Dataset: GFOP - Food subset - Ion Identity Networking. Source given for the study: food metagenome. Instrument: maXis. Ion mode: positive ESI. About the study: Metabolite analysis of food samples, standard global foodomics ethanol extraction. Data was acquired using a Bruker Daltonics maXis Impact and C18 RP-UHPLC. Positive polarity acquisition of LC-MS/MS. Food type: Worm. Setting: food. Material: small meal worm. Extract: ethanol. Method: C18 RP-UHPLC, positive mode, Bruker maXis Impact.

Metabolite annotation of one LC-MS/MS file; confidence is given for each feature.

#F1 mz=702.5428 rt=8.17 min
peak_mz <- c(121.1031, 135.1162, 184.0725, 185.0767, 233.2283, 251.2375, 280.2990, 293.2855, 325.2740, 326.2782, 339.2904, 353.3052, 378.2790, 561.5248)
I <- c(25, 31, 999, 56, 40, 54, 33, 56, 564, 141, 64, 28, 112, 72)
ann <- c(NA, NA, NA, NA, NA, "C17H31O+", NA, NA, "C20H37O3+", NA, NA, NA, "C26H36NO+", "C37H69O3+")
ID: Composition C39H77NO7P+; not identified further.

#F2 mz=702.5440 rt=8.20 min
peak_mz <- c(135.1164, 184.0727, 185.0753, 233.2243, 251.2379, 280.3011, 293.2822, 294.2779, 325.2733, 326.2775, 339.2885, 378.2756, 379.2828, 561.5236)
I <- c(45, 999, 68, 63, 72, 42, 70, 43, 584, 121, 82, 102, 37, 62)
ann <- c("C10H15+", NA, NA, "C17H29+", "C17H31O+", "C19H38N+", "C20H37O+", "C19H36NO+", "C20H37O3+", NA, "C21H39O3+", NA, NA, "C37H69O3+")
ID: Composition C39H77NO7P+; not identified further.

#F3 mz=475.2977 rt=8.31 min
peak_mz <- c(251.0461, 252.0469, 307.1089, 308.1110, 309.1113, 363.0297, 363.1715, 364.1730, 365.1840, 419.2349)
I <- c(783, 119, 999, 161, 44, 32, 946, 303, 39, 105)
ann <- c("C12H12O4P+", NA, "C16H20O4P+", NA, NA, NA, "C20H28O4P+", NA, NA, "C24H36O4P+ loss of C4H8")
ID: Ion C28H44O4P+, likely [M+H]+ of C28H43O4P; structure open.
Ranked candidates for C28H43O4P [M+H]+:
bis(2,4-ditert-butylphenyl) hydrogen phosphate, CC(C)(C)c1ccc(OP(=O)(O)Oc2ccc(C(C)(C)C)cc2C(C)(C)C)c(C(C)(C)C)c1 (0.30)
bis(2,6-ditert-butylphenyl) hydrogen phosphate, CC(C)(C)c1cccc(C(C)(C)C)c1OP(=O)(O)Oc1c(C(C)(C)C)cccc1C(C)(C)C (0.07)
CC(C)(C)CC(C)(C)c1ccc(OP(=O)(O)Oc2ccc(C(C)(C)CC(C)(C)C)cc2)cc1 (0.04)
bis(3,5-ditert-butylphenyl) hydrogen phosphate, CC(C)(C)c1cc(OP(=O)(O)Oc2cc(C(C)(C)C)cc(C(C)(C)C)c2)cc(C(C)(C)C)c1 (0.03)
something else (0.56)

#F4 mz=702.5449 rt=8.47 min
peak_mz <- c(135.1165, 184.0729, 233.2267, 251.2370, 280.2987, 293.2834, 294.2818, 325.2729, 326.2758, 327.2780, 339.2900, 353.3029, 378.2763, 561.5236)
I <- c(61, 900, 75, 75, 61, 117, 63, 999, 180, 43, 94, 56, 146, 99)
ann <- c("C10H15+", NA, "C17H29+", "C17H31O+", "C19H38N+", "C20H37O+", NA, "C20H37O3+", NA, NA, "C21H39O3+", "C22H41O3+", NA, "C37H69O3+")
ID: Composition C39H77NO7P+; not identified further.

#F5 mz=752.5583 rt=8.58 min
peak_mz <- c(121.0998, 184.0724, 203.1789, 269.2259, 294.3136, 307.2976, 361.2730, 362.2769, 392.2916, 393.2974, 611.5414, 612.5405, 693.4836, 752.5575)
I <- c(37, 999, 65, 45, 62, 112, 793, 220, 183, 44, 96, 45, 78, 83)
ann <- c(NA, NA, "C15H23+", "C20H29+", "C20H40N+", "C21H39O+", "C23H37O3+", NA, NA, NA, "C41H71O3+", NA, "C40H70O7P+ loss of C3H9N", "precursor")
ID: Composition C43H79NO7P+; not identified further.

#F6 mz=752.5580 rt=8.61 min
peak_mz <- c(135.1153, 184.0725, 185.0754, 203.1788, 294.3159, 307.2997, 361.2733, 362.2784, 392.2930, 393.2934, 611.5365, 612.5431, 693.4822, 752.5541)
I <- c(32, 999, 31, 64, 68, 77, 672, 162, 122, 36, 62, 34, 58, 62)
ann <- c(NA, NA, NA, "C15H23+", "C20H40N+", "C21H39O+", "C23H37O3+", NA, NA, NA, "C41H71O3+", NA, "C40H70O7P+ loss of C3H9N", "precursor")
ID: Composition C43H79NO7P+; not identified further.

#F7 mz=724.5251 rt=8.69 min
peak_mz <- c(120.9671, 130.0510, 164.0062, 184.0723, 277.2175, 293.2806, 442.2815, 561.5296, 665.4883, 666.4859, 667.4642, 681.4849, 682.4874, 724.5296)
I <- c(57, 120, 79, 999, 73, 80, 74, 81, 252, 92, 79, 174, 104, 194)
ann <- c("C2H2O4P+", NA, NA, NA, "C18H29O2+", NA, NA, NA, NA, NA, "C36H69NaO7P+ loss of C3H7N", "C37H71NaO7P+ loss of C2H5N", NA, "precursor")
ID: Composition C39H76NNaO7P+; not identified further. Class: Glycerophospholipids. Another ion of the same compound would help confirm this.

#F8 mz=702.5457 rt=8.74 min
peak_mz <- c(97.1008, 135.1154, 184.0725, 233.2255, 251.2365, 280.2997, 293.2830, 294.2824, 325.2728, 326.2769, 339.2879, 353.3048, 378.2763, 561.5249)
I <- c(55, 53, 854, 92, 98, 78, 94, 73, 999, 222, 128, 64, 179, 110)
ann <- c("C7H13+", "C10H15+", NA, "C17H29+", "C17H31O+", "C19H38N+", "C20H37O+", NA, "C20H37O3+", NA, "C21H39O3+", "C22H41O3+", NA, "C37H69O3+")
ID: Composition C39H77NO7P+; not identified further.

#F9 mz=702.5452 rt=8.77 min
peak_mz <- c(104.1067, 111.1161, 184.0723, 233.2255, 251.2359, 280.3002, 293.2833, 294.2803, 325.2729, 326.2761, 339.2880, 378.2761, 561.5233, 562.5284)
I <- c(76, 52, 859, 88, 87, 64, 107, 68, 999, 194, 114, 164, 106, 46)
ann <- c("C5H14NO+", "C8H15+", NA, "C17H29+", "C17H31O+", "C19H38N+", "C20H37O+", "C19H36NO+", "C20H37O3+", NA, "C21H39O3+", NA, "C37H69O3+", NA)
ID: Composition C39H77NO7P+; not identified further. Class: Glycerophospholipids.

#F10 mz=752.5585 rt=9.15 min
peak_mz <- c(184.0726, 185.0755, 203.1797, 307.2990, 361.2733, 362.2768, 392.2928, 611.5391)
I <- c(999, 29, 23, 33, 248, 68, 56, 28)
ann <- c(NA, NA, NA, NA, "C23H37O3+", NA, NA, NA)
ID: Composition C43H79NO7P+; not identified further.

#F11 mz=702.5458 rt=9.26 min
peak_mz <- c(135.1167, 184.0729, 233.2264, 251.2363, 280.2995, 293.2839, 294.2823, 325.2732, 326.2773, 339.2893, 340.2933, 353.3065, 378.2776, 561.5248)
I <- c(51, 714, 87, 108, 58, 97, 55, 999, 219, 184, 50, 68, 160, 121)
ann <- c("C10H15+", NA, "C17H29+", "C17H31O+", "C19H38N+", "C20H37O+", NA, "C20H37O3+", NA, "C21H39O3+", NA, NA, NA, "C37H69O3+")
ID: Composition C39H77NO7P+; not identified further. Class: Glycerophospholipids.

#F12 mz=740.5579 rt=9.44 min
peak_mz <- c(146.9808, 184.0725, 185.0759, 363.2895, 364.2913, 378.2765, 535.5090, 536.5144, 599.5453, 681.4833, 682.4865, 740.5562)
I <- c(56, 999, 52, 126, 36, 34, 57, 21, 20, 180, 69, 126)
ann <- c("C2H5NaO4P+", NA, NA, "C23H39O3+", NA, NA, NA, NA, NA, "C37H71NaO7P+ loss of C3H9N", NA, "precursor")
ID: Composition C40H80NNaO7P+; not identified further.
